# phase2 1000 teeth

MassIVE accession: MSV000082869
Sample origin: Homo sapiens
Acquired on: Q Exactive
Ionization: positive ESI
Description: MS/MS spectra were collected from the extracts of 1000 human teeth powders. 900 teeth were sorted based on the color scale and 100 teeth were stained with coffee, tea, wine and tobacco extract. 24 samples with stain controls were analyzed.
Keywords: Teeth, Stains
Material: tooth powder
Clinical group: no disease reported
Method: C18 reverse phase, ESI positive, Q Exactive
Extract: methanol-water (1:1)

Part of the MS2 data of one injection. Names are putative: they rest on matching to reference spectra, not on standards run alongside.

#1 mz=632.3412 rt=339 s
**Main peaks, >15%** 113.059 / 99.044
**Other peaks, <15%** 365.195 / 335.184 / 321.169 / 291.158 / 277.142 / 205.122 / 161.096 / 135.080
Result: Likely formula C34H46O10 ([M+NH4]+, ion C34H50NO10+). Likely class: Benzene and substituted derivatives. (p = 0.98).
Ranked candidates for C34H46O10 [M+NH4]+: C=CC(=O)OCCOCCOCCOc1ccc(C(C)(C)c2ccc(OCCOCCOCCOC(=O)C(=C)C)cc2)cc1 (in silico): 0.16; something else: 0.84
Annotated peaks: m/z 99.044 C5H7O2+; m/z 113.059 C6H9O2+; m/z 135.080 C9H11O+; m/z 161.096 C11H13O+; m/z 291.158 C17H23O4+; m/z 321.169 C18H25O5+; m/z 335.184 C19H27O5+

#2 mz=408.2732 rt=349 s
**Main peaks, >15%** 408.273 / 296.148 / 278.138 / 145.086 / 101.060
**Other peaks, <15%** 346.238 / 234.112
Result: Composition C23H38NO5+; not identified further. (p = 0.99).
Annotated peaks: m/z 101.060 C5H9O2+; m/z 145.086 C7H13O3+; m/z 278.138 C15H20NO4+; m/z 296.148 C15H22NO5+; m/z 408.273 C23H38NO5+ precursor

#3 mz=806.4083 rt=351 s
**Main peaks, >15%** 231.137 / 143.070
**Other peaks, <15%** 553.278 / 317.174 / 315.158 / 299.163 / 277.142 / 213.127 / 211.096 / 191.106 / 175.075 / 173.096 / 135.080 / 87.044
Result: Unknown.

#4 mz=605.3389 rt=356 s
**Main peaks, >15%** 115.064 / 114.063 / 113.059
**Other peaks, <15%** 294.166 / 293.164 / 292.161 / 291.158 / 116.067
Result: No annotation.

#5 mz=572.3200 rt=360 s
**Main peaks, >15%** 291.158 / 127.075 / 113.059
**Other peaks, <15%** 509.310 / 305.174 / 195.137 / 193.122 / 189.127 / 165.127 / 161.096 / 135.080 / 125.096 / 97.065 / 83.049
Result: Likely formula C32H42O8 ([M+NH4]+, ion C32H46NO8+). (p = 0.94).
Annotated peaks: m/z 83.049 C5H7O+; m/z 97.065 C6H9O+; m/z 113.059 C6H9O2+; m/z 127.075 C7H11O2+; m/z 135.080 C9H11O+; m/z 195.137 C12H19O2+; m/z 291.158 C17H23O4+; m/z 305.174 C18H25O4+

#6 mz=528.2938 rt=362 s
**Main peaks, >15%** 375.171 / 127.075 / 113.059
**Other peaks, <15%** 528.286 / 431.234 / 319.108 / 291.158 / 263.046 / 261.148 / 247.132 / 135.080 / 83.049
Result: Likely formula C30H38O7 ([M+NH4]+, ion C30H42NO7+). (p = 0.99).
Annotated peaks: m/z 113.059 C6H9O2+; m/z 127.075 C7H11O2+; m/z 247.132 C15H19O3+; m/z 261.148 C16H21O3+; m/z 291.158 C17H23O4+

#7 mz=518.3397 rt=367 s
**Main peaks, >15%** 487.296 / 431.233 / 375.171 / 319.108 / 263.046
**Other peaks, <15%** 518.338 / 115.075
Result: No annotation.

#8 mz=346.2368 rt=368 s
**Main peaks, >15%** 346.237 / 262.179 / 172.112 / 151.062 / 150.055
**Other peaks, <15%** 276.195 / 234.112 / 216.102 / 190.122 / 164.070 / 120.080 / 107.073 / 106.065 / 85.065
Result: Likely formula C21H31NO3 ([M+H]+, ion C21H32NO3+). (p = 0.78).
Annotated peaks: m/z 85.065 C5H9O+; m/z 106.065 C7H8N+; m/z 120.080 C8H10N+; m/z 150.055 C8H8NO2+; m/z 151.062 C8H9NO2+•; m/z 164.070 C9H10NO2+; m/z 172.112 C12H14N+; m/z 190.122 C12H16NO+; m/z 216.102 C13H14NO2+; m/z 234.112 C13H16NO3+; m/z 262.179 C16H24NO2+ loss of C5H8O; m/z 276.195 C17H26NO2+ loss of C4H6O; m/z 346.237 C21H32NO3+ precursor

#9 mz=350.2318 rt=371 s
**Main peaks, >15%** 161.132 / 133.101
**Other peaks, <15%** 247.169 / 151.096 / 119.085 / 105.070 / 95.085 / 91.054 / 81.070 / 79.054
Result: Composition C20H32NO4+; not identified further. (p = 0.99).
Annotated peaks: m/z 81.070 C6H9+; m/z 105.070 C8H9+; m/z 119.085 C9H11+; m/z 133.101 C10H13+; m/z 161.132 C12H17+

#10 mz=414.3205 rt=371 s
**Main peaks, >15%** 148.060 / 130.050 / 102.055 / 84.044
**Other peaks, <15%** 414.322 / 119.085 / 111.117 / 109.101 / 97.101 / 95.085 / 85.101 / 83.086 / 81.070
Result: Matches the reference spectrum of Glu-C18:0. Formula C23H43NO5, ion [M+H]+, structure C(CCCCCCCC)CCCCCCCCC(=O)NC(CCC(=O)O)C(=O)O. Chain isomers are possible.
Annotated peaks: m/z 81.070 C6H9+; m/z 83.086 C6H11+; m/z 84.044 C4H6NO+; m/z 85.101 C6H13+; m/z 95.085 C7H11+; m/z 97.101 C7H13+; m/z 102.055 C4H8NO2+; m/z 109.101 C8H13+; m/z 111.117 C8H15+; m/z 119.085 C9H11+; m/z 130.050 C5H8NO3+; m/z 148.060 C5H10NO4+; m/z 414.322 C23H44NO5+ precursor

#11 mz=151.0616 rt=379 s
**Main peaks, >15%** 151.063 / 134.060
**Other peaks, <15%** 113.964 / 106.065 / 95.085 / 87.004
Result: No confident match or formula.

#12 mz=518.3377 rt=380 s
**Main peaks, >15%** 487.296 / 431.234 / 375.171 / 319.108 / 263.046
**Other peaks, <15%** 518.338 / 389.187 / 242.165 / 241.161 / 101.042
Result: Unassigned.
